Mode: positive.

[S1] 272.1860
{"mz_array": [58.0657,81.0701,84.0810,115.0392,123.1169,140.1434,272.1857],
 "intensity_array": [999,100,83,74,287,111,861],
 "annotation": ["C3H8N+","C6H9+","C5H10N+","C5H7O3+","C9H15+","C9H18N+","C14H26NO4+ precursor"]}
Assignment: The ion is C14H26NO4+. Likely class: Fatty Acyls. (p = 1.00). Observed at 133 s.

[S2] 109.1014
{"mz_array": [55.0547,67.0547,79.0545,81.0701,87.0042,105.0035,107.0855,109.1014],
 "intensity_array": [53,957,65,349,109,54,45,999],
 "annotation": ["C4H7+ loss of C4H6","C5H7+ loss of C3H6","C6H7+ loss of C2H6","C6H9+ loss of C2H4","","","","C8H13+ precursor"]}
Assignment: The ion is C8H13+. (p = 1.00). Observed at 140 s.

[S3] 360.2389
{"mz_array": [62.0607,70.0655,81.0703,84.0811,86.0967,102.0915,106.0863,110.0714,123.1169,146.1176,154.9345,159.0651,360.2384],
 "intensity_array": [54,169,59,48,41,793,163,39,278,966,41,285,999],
 "annotation": ["C2H8NO+","C4H8N+","C6H9+","C5H10N+","C5H12N+","C5H12NO+","C4H12NO2+","","C9H15+","C7H16NO2+","","C7H11O4+","C18H34NO6+ precursor"]}
Assignment: Likely formula C18H33NO6 ([M+H]+, ion C18H34NO6+). (p = 0.97). Observed at 147 s.
Chance of each structure for C18H33NO6 [M+H]+: COC(=O)CCC(=O)OC1CC(C)(C)N(OCC(C)(C)O)C(C)(C)C1, p=0.04; CC(C)(O)CON1C(C)(C)CC(OC(=O)CCCC(=O)O)CC1(C)C, p=0.03; CC1(C)CC(O)CC(C)(C)N1CCOCCOC(=O)CCCC(=O)O (in silico), p=0.03; none of these, p=0.90

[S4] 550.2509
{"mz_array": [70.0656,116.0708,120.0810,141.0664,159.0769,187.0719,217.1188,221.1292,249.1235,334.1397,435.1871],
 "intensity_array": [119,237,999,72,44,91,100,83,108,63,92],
 "annotation": ["C4H8N+","C5H10NO2+","C8H10N+","C6H9N2O2+","C6H11N2O3+","C7H11N2O4+","C9H17N2O4+","C12H17N2O2+","C13H17N2O3+","C16H20N3O5+","C20H27N4O7+"]}
Assignment: Likely formula C25H35N5O9 ([M+H]+, ion C25H36N5O9+). (p = 0.99). Observed at 149 s.

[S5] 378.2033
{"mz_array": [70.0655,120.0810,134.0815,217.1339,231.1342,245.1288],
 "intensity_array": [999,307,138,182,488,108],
 "annotation": ["C4H8N+","C8H10N+","C5H12NO3+","C13H17N2O+","C10H19N2O4+","C14H17N2O2+"]}
Assignment: Likely formula C19H27N3O5 ([M+H]+, ion C19H28N3O5+). (p = 0.99). Observed at 159 s.

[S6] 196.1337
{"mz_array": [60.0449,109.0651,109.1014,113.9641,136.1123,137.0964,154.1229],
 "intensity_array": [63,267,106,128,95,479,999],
 "annotation": ["C2H6NO+","C7H9O+ loss of C4H9NO","C8H13+ loss of C3H5NO2","","C9H14N+ loss of C2H4O2","C9H13O+ loss of C2H5NO","C9H16NO+ loss of C2H2O"]}
Assignment: The ion is C11H18NO2+. (p = 1.00). Observed at 169 s.

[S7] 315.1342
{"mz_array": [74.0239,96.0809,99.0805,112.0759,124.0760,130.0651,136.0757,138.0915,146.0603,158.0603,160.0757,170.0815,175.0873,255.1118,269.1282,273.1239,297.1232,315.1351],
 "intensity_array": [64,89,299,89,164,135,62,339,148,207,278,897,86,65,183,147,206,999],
 "annotation": ["C2H4NO2+","C6H10N+","C6H11O+","C6H10NO+","C7H10NO+","C9H8N+","C8H10NO+","C8H12NO+","C9H8NO+","C10H8NO+","C10H10NO+","C8H12NO3+","C10H11N2O+","","C16H17N2O2+ loss of CH2O2","C15H17N2O3+ loss of C2H2O","C17H17N2O3+ loss of H2O","C17H19N2O4+ precursor"]}
Assignment: Likely formula C17H18N2O4 ([M+H]+, ion C17H19N2O4+). (p = 0.85). Observed at 170 s.

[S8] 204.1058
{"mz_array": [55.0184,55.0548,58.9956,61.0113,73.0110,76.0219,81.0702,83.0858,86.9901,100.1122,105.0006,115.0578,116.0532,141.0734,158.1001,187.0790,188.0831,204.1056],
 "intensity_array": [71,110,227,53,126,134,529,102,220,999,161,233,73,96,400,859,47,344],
 "annotation": ["C3H3O+","C4H7+","C2H3S+","C2H5S+","C3H5S+","C2H6NS+","C6H9+","C6H11+","C3H3OS+","C6H14N+","C3H5O2S+ loss of C6H13N","C6H11S+ loss of C3H7NO2","C5H10NS+ loss of C4H8O2","C8H13S+ loss of CH5NO2","C8H16NS+ loss of CH2O2","C9H15O2S+ loss of NH3","","C9H18NO2S+ precursor"]}
Assignment: The ion is C9H18NO2S+. Likely class: Carboxylic acids and derivatives. (p = 1.00). Observed at 171 s.

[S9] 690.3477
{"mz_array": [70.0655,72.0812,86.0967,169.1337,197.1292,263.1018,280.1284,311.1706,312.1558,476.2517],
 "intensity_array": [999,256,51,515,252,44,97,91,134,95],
 "annotation": ["C4H8N+","C4H10N+","C5H12N+","C9H17N2O+","C10H17N2O2+","","","","C14H22N3O5+","C23H34N5O6+"]}
Assignment: Likely formula C32H47N7O10 ([M+H]+, ion C32H48N7O10+). Likely class: Carboxylic acids and derivatives. (p = 0.97). Observed at 179 s.
Chance of each structure for C32H47N7O10 [M+H]+: CC(C)C(N)C(=O)NC(CC(=O)O)C(=O)N1CCCC1C(=O)NC(C(=O)NC(CC(N)=O)C(=O)NC(Cc1ccccc1)C(=O)O)C(C)C (in silico), p=0.21; none of these, p=0.79

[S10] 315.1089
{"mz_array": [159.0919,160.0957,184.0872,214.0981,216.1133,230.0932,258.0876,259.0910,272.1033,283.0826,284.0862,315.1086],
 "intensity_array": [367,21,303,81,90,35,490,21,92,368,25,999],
 "annotation": ["C10H11N2+","","C11H10N3+","C12H12N3O+","C12H14N3O+ loss of C3HNO3","C12H12N3O2+ loss of C3H3NO2","C13H12N3O3+ loss of C2H3NO","","C14H14N3O3+ loss of HNCO","C14H11N4O3+ loss of CH4O","","C15H15N4O4+ precursor"]}
Assignment: Likely formula C15H14N4O4 ([M+H]+, ion C15H15N4O4+). Likely class: Pteridines and derivatives. (p = 0.97). Observed at 186 s.

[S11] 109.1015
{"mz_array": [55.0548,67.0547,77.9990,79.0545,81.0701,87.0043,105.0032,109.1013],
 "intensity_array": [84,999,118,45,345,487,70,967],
 "annotation": ["C4H7+ loss of C4H6","C5H7+ loss of C3H6","","C6H7+ loss of C2H6","C6H9+ loss of C2H4","","","C8H13+ precursor"]}
Assignment: The ion is C8H13+. (p = 1.00). Observed at 190 s.

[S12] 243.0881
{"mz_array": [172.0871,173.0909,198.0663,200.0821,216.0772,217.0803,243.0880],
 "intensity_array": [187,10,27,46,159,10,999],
 "annotation": ["C10H10N3+ loss of C2HNO2","","C11H8N3O+ loss of CH3NO","C11H10N3O+ loss of HNCO","C11H10N3O2+ loss of HCN","","C12H11N4O2+ precursor"]}
Assignment: Putatively lumichrome (C12H10N4O2, [M+H]+): Cc1cc2nc3nc(O)nc(O)c3nc2cc1C. (Organoheterocyclic compounds / Pteridines and derivatives). Observed at 192 s.

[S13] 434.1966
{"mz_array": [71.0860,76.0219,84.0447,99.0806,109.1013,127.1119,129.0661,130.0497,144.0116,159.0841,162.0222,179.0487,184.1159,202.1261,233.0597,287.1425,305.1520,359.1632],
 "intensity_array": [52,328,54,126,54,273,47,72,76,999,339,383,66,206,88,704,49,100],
 "annotation": ["C5H11+","C2H6NS+","C4H6NO+","C6H11O+","C8H13+","C8H15O+","C5H9N2O2+","C5H8NO3+","C5H6NO2S+","C8H15OS+","C5H8NO3S+","","C10H18NS+","C10H20NOS+","","C13H23N2O3S+","","C16H27N2O5S+ loss of C2H5NO2"]}
Assignment: Likely formula C18H31N3O7S ([M+H]+, ion C18H32N3O7S+). Likely class: Carboxylic acids and derivatives. (p = 0.99). Observed at 195 s.
Chance of each structure for C18H31N3O7S [M+H]+: CCCCCC(=O)CCSCC(NC(=O)CCC(N)C(=O)O)C(=O)NCC(=O)O (in silico), p=0.21; none of these, p=0.79

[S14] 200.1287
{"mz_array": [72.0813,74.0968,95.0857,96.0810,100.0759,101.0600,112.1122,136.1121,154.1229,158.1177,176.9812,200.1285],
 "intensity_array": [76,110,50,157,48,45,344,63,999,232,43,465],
 "annotation": ["C4H10N+","C4H12N+","C7H11+","C6H10N+","C5H10NO+","C5H9O2+ loss of C5H9NO","C7H14N+ loss of C3H4O3","C9H14N+ loss of CH2O2 + H2O","C9H16NO+ loss of CH2O2","C8H16NO2+ loss of C2H2O","","C10H18NO3+ precursor"]}
Assignment: Likely formula C10H17NO3 ([M+H]+, ion C10H18NO3+). Likely class: Carboxylic acids and derivatives. (p = 0.97). Observed at 199 s.
Chance of each structure for C10H17NO3 [M+H]+: CC(=O)CC(C)=NC(C(=O)O)C(C)C (in silico), p=0.15; none of these, p=0.85

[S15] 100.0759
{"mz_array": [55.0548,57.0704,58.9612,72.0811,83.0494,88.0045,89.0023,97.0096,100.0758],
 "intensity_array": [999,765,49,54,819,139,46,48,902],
 "annotation": ["C4H7+ loss of CH3NO","C4H9+ loss of HNCO","","C4H10N+ loss of CO","C5H7O+ loss of NH3","","","","C5H10NO+ precursor"]}
Assignment: The ion is C5H10NO+. (p = 1.00). Observed at 203 s.

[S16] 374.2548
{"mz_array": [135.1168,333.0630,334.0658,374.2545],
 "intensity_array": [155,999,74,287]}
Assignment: Unknown. Observed at 215 s.

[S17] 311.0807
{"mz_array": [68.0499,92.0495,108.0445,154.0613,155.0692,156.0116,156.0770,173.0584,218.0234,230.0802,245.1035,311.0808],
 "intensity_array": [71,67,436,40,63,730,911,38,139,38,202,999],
 "annotation": ["","C6H6N+","C6H6NO+","C6H8N3O2+","","C6H6NO2S+","C6H10N3O2+","","C6H8N3O4S+ loss of C6H7N","","C12H13N4O2+ loss of H2O2S","C12H15N4O4S+ precursor"]}
Assignment: [M+H]+, C12H14N4O4S, COc1cc(NS(=O)(=O)c2ccc(N)cc2)nc(OC)n1, Sulfadimethoxine [level 2] The isomer Sulfadoxine (COc1ncnc(NS(=O)(=O)c2ccc(N)cc2)c1OC) fits about as well. Compound class: Benzene and substituted derivatives. Observed at 216 s.

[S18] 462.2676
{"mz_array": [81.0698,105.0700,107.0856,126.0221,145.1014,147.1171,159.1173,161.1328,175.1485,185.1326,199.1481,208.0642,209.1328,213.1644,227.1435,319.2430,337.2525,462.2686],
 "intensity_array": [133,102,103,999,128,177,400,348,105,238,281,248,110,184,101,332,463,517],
 "annotation": ["C6H9+","C8H9+","C8H11+","C2H8NO3S+","C11H13+","C11H15+","C12H15+","C12H17+","C13H19+","C14H17+","C15H19+","C7H14NO4S+","C16H17+","C16H21+","C16H19O+","C24H31+","C24H33O+","C26H40NO4S+ precursor"]}
Assignment: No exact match. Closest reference: taurohyocholic acid, CC(CCC(=O)NCCS(=O)(=O)O)C1CCC2C3C(O)C(O)C4CC(O)CCC4(C)C3CCC12C ([M+H-2H2O]+ 480.2778), shifted by -18.0106 (-H2O). Ion formula C26H40NO4S+. The scaffold is a hypothesis. Observed at 228 s.

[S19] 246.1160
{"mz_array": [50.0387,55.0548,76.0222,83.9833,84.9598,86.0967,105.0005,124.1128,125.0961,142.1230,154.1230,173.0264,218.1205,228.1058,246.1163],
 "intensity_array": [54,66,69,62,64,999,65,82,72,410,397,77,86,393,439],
 "annotation": ["","C4H7+","C2H6NS+","","","C5H12N+","C3H5O2S+","C8H14N+","C8H13O+","C8H16NO+","C9H16NO+ loss of C2H4O2S","C7H9O3S+ loss of C4H11N","C10H20NO2S+ loss of CO","C11H18NO2S+ loss of H2O","C11H20NO3S+ precursor"]}
Assignment: The ion is C11H20NO3S+. Likely class: Carboxylic acids and derivatives. (p = 0.93). Observed at 229 s.
Chance of each structure for C11H21NO4S [M+H-H2O]+: O=C(O)CCCCCCCNC(CS)C(=O)O (in silico), p=0.05; CCCCCC(O)CC(=O)NC(CS)C(=O)O (in silico), p=0.03; none of these, p=0.92

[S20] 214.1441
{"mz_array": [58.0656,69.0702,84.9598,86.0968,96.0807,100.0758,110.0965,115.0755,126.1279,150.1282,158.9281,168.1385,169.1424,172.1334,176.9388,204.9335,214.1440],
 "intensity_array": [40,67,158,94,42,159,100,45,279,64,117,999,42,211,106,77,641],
 "annotation": ["C3H8N+","C5H9+","","C5H12N+","C6H10N+","C5H10NO+","C7H12N+","C6H11O2+ loss of C5H9NO","C8H16N+ loss of C3H4O3","C10H16N+ loss of CH2O2 + H2O","","C10H18NO+ loss of CH2O2","","C9H18NO2+ loss of C2H2O","","","C11H20NO3+ precursor"]}
Assignment: Likely formula C11H19NO3 ([M+H]+, ion C11H20NO3+). Likely class: Carboxylic acids and derivatives. (p = 0.93). Observed at 230 s.
Chance of each structure for C11H19NO3 [M+H]+: 4-methyl-2-[[(Z)-4-oxopent-2-en-2-yl]amino]pentanoic acid, CC(=O)C=C(C)NC(CC(C)C)C(=O)O, p=0.30; CCC(C)C(NC(C)=CC(C)=O)C(=O)O (in silico), p=0.03; none of these, p=0.67

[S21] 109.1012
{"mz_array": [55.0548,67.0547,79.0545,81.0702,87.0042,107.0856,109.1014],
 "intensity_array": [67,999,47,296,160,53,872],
 "annotation": ["C4H7+ loss of C4H6","C5H7+ loss of C3H6","C6H7+ loss of C2H6","C6H9+ loss of C2H4","","","C8H13+ precursor"]}
Assignment: The ion is C8H13+. (p = 1.00). Observed at 231 s.

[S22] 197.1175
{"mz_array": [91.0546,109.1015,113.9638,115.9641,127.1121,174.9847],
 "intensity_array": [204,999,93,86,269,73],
 "annotation": ["C7H7+","C8H13+ loss of C3H4O3","","","C8H15O+ loss of C3H2O2",""]}
Assignment: The ion is C11H17O3+. (p = 0.98). Observed at 232 s.

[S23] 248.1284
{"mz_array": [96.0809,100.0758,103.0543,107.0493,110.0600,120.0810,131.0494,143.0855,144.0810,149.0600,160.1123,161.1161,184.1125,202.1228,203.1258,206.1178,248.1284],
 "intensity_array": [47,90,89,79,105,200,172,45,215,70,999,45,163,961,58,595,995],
 "annotation": ["C6H10N+","C5H10NO+","C8H7+","C7H7O+","C6H8NO+","C8H10N+","C9H7O+","C11H11+","C10H10N+","C9H9O2+ loss of C5H9NO","C11H14N+ loss of C3H4O3","","C13H14N+ loss of CH2O2 + H2O","C13H16NO+ loss of CH2O2","","C12H16NO2+ loss of C2H2O","C14H18NO3+ precursor"]}
Assignment: Likely formula C14H17NO3 ([M+H]+, ion C14H18NO3+). Likely class: Carboxylic acids and derivatives. (p = 0.99). Observed at 240 s.
Chance of each structure for C14H17NO3 [M+H]+: 2-(4-oxopent-2-en-2-ylamino)-3-phenylpropanoic acid, CC(=O)C=C(C)NC(Cc1ccccc1)C(=O)O, p=0.44; none of these, p=0.56

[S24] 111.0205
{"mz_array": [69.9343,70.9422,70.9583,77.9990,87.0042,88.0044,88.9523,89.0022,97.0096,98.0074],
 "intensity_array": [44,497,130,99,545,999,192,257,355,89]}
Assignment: Unknown. Observed at 252 s.

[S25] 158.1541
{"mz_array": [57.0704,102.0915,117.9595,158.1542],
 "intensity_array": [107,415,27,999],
 "annotation": ["C4H9+","C5H12NO+ loss of C4H8","","C9H20NO+ precursor"]}
Assignment: Likely formula C9H19NO ([M+H]+, ion C9H20NO+). (p = 0.98). Observed at 276 s.

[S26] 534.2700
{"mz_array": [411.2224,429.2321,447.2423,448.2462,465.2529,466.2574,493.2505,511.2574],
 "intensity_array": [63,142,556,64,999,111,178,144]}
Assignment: Unknown. Observed at 281 s.

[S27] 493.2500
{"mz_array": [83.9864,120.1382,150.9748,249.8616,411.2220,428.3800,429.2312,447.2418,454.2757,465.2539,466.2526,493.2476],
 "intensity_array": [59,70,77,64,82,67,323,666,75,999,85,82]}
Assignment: Unknown. Observed at 282 s.

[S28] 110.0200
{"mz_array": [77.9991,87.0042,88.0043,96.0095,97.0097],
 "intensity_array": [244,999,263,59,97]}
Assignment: Not annotated. Observed at 290 s.

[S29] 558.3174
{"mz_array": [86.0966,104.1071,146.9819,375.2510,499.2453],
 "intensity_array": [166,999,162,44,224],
 "annotation": ["C5H12N+","C5H14NO+","C2H5NaO4P+","C21H36NaO4+","C23H41NaO8P+ loss of C3H9N"]}
Assignment: Likely formula C26H50NO8P ([M+Na]+, ion C26H50NNaO8P+). Likely class: Glycerophospholipids. (p = 0.98). Observed at 299 s.

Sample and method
Organism: Mus musculus
Mass spectrometer: Q Exactive
Preparation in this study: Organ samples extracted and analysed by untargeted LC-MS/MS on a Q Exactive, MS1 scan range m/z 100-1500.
Sex: female
Material: liver
Study: ABX 3D Mouse Plates 22-28
